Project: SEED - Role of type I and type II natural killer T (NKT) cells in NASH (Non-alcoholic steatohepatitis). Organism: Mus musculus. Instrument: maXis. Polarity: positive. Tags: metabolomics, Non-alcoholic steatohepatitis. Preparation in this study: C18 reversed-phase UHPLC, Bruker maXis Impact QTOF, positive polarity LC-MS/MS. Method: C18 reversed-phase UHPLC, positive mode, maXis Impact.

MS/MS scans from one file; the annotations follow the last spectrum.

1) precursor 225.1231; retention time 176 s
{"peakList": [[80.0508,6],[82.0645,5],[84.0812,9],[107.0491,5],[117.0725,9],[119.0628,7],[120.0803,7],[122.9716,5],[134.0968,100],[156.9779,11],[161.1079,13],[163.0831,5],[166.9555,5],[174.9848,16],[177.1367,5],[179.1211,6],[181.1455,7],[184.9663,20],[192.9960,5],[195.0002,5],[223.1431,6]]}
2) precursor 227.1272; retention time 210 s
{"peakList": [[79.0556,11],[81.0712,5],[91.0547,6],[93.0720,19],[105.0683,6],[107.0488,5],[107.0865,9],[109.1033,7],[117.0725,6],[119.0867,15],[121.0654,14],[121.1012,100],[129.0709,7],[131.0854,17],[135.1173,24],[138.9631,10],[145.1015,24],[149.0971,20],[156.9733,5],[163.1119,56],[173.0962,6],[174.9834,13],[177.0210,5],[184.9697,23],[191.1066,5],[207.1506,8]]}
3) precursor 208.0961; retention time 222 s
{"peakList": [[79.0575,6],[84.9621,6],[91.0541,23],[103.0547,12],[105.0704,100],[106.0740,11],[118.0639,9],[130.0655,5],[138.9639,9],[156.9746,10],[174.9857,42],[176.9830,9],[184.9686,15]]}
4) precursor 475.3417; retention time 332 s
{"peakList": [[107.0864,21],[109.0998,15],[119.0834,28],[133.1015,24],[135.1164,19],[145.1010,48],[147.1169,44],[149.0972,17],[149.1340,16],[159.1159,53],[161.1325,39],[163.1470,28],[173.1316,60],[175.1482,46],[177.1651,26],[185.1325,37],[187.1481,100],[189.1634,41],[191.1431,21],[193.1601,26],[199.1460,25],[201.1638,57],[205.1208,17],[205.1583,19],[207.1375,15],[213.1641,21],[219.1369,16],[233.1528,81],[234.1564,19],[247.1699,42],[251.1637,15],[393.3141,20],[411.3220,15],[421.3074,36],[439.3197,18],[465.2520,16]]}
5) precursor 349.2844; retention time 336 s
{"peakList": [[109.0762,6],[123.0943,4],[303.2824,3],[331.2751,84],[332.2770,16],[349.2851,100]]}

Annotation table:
1 (225.1231): Composition C11H17N2O3+; not identified further.
Annotated peaks: m/z 82.0645 C5H8N+ | m/z 84.0812 C5H10N+ | m/z 107.0491 C7H7O+ | m/z 120.0803 C8H10N+ | m/z 134.0968 C9H12N+ (C2H5NO3 lost) | m/z 161.1079 C10H13N2+ (CH2O2 + H2O lost)
2 (227.1272): Likely formula C12H18O4 ([M+H]+, ion C12H19O4+).
Possible structures for C12H18O4 [M+H]+ (probability): 0.16 12-hydroxyjasmonic acid, O=C(O)CC1CCC(=O)C1CC=CCCO | 0.10 5-[4-(5-oxooxolan-2-yl)butyl]oxolan-2-one, O=C1CCC(CCCCC2CCC(=O)O2)O1 | 0.03 3-(2-oxo-1-oxaspiro[4.5]decan-4-yl)propanoic acid, O=C(O)CCC1CC(=O)OC12CCCCC2 | 0.71 not listed
Annotated peaks: m/z 91.0547 C7H7+ | m/z 107.0488 C7H7O+ | m/z 107.0865 C8H11+ | m/z 119.0867 C9H11+ | m/z 121.0654 C8H9O+ | m/z 121.1012 C9H13+ | m/z 129.0709 C10H9+ (C2H10O4 lost) | m/z 131.0854 C10H11+ (C2H8O4 lost) | m/z 135.1173 C10H15+ (C2H4O4 lost) | m/z 145.1015 C11H13+ (CH6O4 lost) | m/z 149.0971 C10H13O+ (C2H6O3 lost) | m/z 163.1119 C11H15O+ (CH2O2 + H2O lost) | m/z 173.0962 C12H13O+ (3 H2O lost) | m/z 191.1066 C12H15O2+ (2 H2O lost)
3 (208.0961): Composition C11H14NO3+; not identified further.
Annotated peaks: m/z 91.0541 C7H7+ | m/z 103.0547 C8H7+ | m/z 105.0704 C8H9+ | m/z 130.0655 C9H8N+ (C2H6O3 lost)
4 (475.3417): Likely formula C29H46O5 ([M+H]+, ion C29H47O5+). Likely class: Prenol lipids.
Annotated peaks: m/z 107.0864 C8H11+ | m/z 133.1015 C10H13+ | m/z 135.1164 C10H15+ | m/z 145.1010 C11H13+ | m/z 147.1169 C11H15+ | m/z 149.0972 C10H13O+ | m/z 161.1325 C12H17+ | m/z 175.1482 C13H19+ | m/z 185.1325 C14H17+ | m/z 187.1481 C14H19+ | m/z 189.1634 C14H21+ | m/z 191.1431 C13H19O+ | m/z 201.1638 C15H21+ | m/z 205.1583 C14H21O+ | m/z 207.1375 C13H19O2+ | m/z 213.1641 C16H21+ | m/z 247.1699 C16H23O2+ | m/z 251.1637 C15H23O3+ | m/z 393.3141 C28H41O+ (CH6O4 lost) | m/z 439.3197 C29H43O3+ (2 H2O lost)
5 (349.2844): Composition C21H37N2O2+; not identified further.
Annotated peaks: m/z 109.0762 C6H9N2+ | m/z 331.2751 C21H35N2O+ (H2O lost) | m/z 349.2851 C21H37N2O2+ precursor
